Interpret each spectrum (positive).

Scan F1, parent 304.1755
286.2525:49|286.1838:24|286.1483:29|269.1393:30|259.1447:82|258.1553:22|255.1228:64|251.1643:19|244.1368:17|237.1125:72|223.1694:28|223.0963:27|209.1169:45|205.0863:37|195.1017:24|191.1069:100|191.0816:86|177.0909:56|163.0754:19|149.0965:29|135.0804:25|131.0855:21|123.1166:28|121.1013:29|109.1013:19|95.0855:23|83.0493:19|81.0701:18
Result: Main product ions: 255.1228 C13H19O5+, 237.1125 C13H17O4+, 191.1069 C12H15O2+. Ion C14H26NO6+, likely [M+NH4]+ of C14H22O6; structure open. Elutes at 419 s.

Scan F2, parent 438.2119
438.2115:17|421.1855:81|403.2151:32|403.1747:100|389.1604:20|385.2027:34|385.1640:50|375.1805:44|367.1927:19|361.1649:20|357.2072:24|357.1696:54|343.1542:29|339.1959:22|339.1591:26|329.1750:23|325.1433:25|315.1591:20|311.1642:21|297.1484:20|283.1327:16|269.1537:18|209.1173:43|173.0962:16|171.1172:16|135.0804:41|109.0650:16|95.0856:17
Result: Ion C22H32NO8+, likely [M+NH4]+ of C22H28O8; structure open. Elutes at 421 s.

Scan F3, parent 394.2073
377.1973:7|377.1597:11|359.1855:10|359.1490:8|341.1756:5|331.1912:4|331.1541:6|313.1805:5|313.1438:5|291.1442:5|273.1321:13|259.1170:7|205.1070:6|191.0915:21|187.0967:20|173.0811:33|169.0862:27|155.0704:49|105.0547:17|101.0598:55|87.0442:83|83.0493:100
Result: Main product ions: 173.0811 C8H13O4+, 169.0862 C9H13O3+, 155.0704 C8H11O3+, 101.0598 C5H9O2+, 87.0442 C4H7O2+, 83.0493 C5H7O+. Ion C17H32NO9+, likely [M+NH4]+ of C17H28O9; structure open. Elutes at 421 s.
Ranked candidates for C17H28O9 [M+NH4]+: CCC(O)CC(=O)OC(C)CC(=O)OC(C)CC(=O)OC(C)CC(=O)O (in silico) (9%) | COC(=O)CC(C)OC(=O)CC(C)OC(=O)CC(C)OC(=O)CC(C)O (in silico) (3%) | not listed (88%)

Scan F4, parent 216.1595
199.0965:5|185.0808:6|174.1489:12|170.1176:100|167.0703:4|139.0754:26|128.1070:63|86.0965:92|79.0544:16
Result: Fragment formulas: 170.1176 C9H16NO2+, 86.0965 C5H12N+. Best structure, with high confidence: Ethyl 3-(N-butylacetamido)propionate, CCCCN(CCC(=O)OCC)C(C)=O (C11H21NO3, [M+H]+). Class: Carboxylic acids and derivatives. Elutes at 422 s.
Ranked candidates for C11H21NO3 [M+H]+: Ethyl 3-(N-butylacetamido)propionate, CCCCN(CCC(=O)OCC)C(C)=O (94%) | not listed (6%)

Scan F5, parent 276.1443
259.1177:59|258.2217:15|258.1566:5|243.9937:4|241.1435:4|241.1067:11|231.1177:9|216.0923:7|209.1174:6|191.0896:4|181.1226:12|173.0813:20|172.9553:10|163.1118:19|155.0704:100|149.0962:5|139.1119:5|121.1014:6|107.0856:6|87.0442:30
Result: Fragment formulas: 259.1177 C12H19O6+, 155.0704 C8H11O3+. Ion formula C12H22NO6+; adduct and structure open. Elutes at 424 s.

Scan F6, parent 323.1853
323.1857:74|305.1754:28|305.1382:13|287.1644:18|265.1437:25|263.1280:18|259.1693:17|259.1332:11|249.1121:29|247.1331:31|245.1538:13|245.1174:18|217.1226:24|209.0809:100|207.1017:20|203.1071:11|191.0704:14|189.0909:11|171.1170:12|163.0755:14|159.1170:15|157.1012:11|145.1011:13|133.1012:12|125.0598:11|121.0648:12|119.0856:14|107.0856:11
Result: Fragments: 247.1331 C15H19O3+, 209.0809 C11H13O4+. Ion C18H27O5+, likely [M+H]+ of C18H26O5; structure open. Elutes at 428 s.

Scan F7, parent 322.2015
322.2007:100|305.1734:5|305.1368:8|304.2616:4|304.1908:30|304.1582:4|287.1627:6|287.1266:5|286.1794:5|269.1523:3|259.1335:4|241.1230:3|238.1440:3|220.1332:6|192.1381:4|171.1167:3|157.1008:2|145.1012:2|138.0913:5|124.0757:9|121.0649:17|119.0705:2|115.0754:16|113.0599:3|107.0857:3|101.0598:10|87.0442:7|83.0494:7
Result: Main product ions: 304.1908 C18H26NO3+, 121.0649 C8H9O+, 115.0754 C6H11O2+. Ion formula C18H28NO4+; adduct and structure open. Elutes at 429 s.

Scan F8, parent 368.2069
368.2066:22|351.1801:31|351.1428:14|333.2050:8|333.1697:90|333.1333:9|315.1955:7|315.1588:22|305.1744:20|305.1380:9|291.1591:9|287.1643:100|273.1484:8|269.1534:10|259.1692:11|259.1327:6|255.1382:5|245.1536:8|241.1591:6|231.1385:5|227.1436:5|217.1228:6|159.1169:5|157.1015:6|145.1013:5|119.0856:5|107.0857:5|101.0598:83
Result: Assigned ions: 351.1801 C19H27O6+, 333.1697 C19H25O5+, 315.1588 C19H23O4+, 305.1744 C18H25O4+, 287.1643 C18H23O3+, 101.0598 C5H9O2+. Ion C19H30NO6+, likely [M+NH4]+ of C19H26O6; structure open. Elutes at 430 s.

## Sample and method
Source given for the study: environmental samples
Mass spectrometer: Q Exactive
Study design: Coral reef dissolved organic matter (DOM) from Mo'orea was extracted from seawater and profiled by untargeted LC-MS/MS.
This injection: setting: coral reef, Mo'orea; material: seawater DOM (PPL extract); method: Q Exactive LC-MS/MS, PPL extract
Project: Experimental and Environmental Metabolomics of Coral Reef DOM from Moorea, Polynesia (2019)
